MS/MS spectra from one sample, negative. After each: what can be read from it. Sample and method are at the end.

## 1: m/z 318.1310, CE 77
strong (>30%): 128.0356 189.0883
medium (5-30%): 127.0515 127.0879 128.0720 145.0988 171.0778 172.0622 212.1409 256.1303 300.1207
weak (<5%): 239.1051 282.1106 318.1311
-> Ion formula C12H20N3O7-; adduct and structure open. Class: Carboxylic acids and derivatives. (p = 1.00). tR 13.9 min.
Assigned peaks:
- m/z 127.0515 C5H7N2O2- loss of C7H13NO5
- m/z 127.0879 C6H11N2O- loss of C6H9NO6
- m/z 128.0356 C5H6NO3- loss of C7H14N2O4
- m/z 128.0720 C6H10NO2- loss of C6H10N2O5
- m/z 145.0988 C6H13N2O2- loss of C6H7NO5
- m/z 171.0778 C7H11N2O3- loss of C5H9NO4
- m/z 172.0622 C7H10NO4- loss of C5H10N2O3
- m/z 189.0883 C7H13N2O4- loss of C5H7NO3
- m/z 212.1409 C10H18N3O2- loss of C2H2O5
- m/z 239.1051 C11H15N2O4- loss of CH5NO3
- m/z 256.1303 C11H18N3O4- loss of CH2O3
- m/z 282.1106 C12H16N3O5- loss of 2 H2O
- m/z 300.1207 C12H18N3O6- loss of H2O
- m/z 318.1311 precursor

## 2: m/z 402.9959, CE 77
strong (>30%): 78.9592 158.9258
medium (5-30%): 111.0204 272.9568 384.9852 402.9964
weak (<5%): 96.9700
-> C9H14N2O12P2, seen as [M-H]-. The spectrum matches Uridine 5'-diphosphate, O=c1ccn(C2OC(COP(=O)(O)OP(=O)(O)O)C(O)C2O)c(=O)[nH]1 (MSI level 2). tR 13.2 min.
Assigned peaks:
- m/z 78.9592 O3P- metaphosphate
- m/z 111.0204 C4H3N2O2- (*n1ccc(=O)[nH]c1=O)
- m/z 384.9852 C9H11N2O11P2- loss of H2O
- m/z 402.9964 precursor

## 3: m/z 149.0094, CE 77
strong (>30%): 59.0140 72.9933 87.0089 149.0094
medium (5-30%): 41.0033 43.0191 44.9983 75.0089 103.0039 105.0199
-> [M-H]- of Tartaric acid (C4H6O6); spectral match. O=C(O)C(O)C(O)C(=O)O. Belongs to Organic oxygen compounds / Organooxygen compounds. tR 13.5 min.
Assigned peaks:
- m/z 41.0033 C2HO- loss of C2H4O5
- m/z 43.0191 C2H3O- loss of C2H2O5
- m/z 44.9983 CHO2- loss of C3H4O4
- m/z 59.0140 C2H3O2- acetate or sugar cross-ring ion
- m/z 72.9933 C2HO3- loss of C2H4O3
- m/z 75.0089 C2H3O3- loss of C2H2O3
- m/z 87.0089 C3H3O3- loss of CH2O3
- m/z 103.0039 C3H3O4- loss of CH2O2
- m/z 105.0199 C3H5O4- loss of CO2
- m/z 149.0094 precursor

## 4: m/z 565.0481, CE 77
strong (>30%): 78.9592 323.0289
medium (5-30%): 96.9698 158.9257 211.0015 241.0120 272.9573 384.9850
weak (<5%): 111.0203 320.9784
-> Neutral formula C15H24N2O17P2 ([M-H]-); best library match Uridine diphosphate glucose, SMILES O=c1ccn(C2OC(COP(=O)(O)OP(=O)(O)OC3OC(CO)C(O)C(O)C3O)C(O)C2O)c(=O)[nH]1. Regioisomers cannot be ruled out by MS2. Compound class: Pyrimidine nucleotides. tR 12.7 min.
Assigned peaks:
- m/z 78.9592 O3P-
- m/z 96.9698 H2O4P-
- m/z 111.0203 C4H3N2O2-
- m/z 211.0015 C5H8O7P-
- m/z 241.0120 C6H10O8P-
- m/z 272.9573 C5H7O9P2-
- m/z 320.9784 C6H11O11P2-
- m/z 323.0289 C9H12N2O9P-
- m/z 384.9850 C9H11N2O11P2- loss of C6H12O6

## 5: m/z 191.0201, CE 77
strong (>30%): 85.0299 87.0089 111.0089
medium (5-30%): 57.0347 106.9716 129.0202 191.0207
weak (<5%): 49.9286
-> [M-H]-, C6H8O7, O=C(O)CC(O)(CC(=O)O)C(=O)O, Citric acid [level 2]. tR 12.5 min.
Assigned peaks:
- m/z 57.0347 C3H5O- loss of C3H2O6
- m/z 85.0299 C4H5O2- loss of C2H2O5
- m/z 87.0089 C3H3O3- loss of C3H4O4
- m/z 111.0089 C5H3O3- loss of CH4O4
- m/z 129.0202 C5H5O4- loss of CH2O3
- m/z 191.0207 precursor

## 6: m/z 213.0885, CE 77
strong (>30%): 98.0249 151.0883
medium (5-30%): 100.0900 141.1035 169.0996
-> Likely formula C9H14N2O4 ([M-H]-, ion C9H13N2O4-). Class: Carboxylic acids and derivatives. (p = 0.92). tR 12.5 min.
Assigned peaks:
- m/z 98.0249 C4H4NO2- loss of C5H9NO2
- m/z 141.1035 C7H13N2O- loss of C2O3
- m/z 151.0883 C8H11N2O- loss of CH2O3
Ranked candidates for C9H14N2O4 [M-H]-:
- 5-amino-2-(2,5-dioxopyrrolidin-1-yl)pentanoic acid, NCCCC(C(=O)O)N1C(=O)CCC1=O 0.29
- 4-oxo-4-[(2-oxopiperidin-3-yl)amino]butanoic acid, O=C(O)CCC(=O)NC1CCCNC1=O 0.16
- 5-amino-2-[[(E)-4-oxobut-2-enoyl]amino]pentanoic acid, NCCCC(NC(=O)C=CC=O)C(=O)O 0.05
- not listed 0.50

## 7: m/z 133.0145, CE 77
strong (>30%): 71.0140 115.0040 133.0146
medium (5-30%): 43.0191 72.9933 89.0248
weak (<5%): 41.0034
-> Putatively Malic acid (C4H6O5, [M-H]-): O=C(O)CC(O)C(=O)O. Compound class: Organic acids and derivatives / Hydroxy acids and derivatives. tR 13.5 min.
Assigned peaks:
- m/z 41.0034 C2HO- loss of C2H4O4
- m/z 43.0191 C2H3O- loss of C2H2O4
- m/z 71.0140 C3H3O2- loss of CH2O3
- m/z 72.9933 C2HO3- loss of C2H4O2
- m/z 89.0248 C3H5O3- loss of CO2
- m/z 115.0040 C4H3O4- loss of H2O
- m/z 133.0146 precursor

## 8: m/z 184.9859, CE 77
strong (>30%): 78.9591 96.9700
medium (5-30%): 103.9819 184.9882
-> Likely formula C3H7O7P ([M-H]-, ion C3H6O7P-). (p = 0.91). tR 13.7 min.
Assigned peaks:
- m/z 78.9591 O3P- loss of C3H6O4
- m/z 96.9700 H2O4P- loss of C3H4O3
- m/z 184.9882 precursor
Ranked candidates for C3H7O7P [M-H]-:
- 3-phosphoglyceric acid, O=C(O)C(O)COP(=O)(O)O 0.41
- 2-phosphoglyceric acid, O=C(O)C(CO)OP(=O)(O)O 0.21
- 3-hydroxy-3-phosphonooxypropanoic acid, O=C(O)CC(O)OP(=O)(O)O 0.05
- not listed 0.33

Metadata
Organism or sample type: Escherichia coli
Mass spectrometer: Thermo Orbitrap Exploris 240
Run details: material: bacterial cell pellet; time: 4 h; strain: clinical isolate; dose: 4x MIC
Data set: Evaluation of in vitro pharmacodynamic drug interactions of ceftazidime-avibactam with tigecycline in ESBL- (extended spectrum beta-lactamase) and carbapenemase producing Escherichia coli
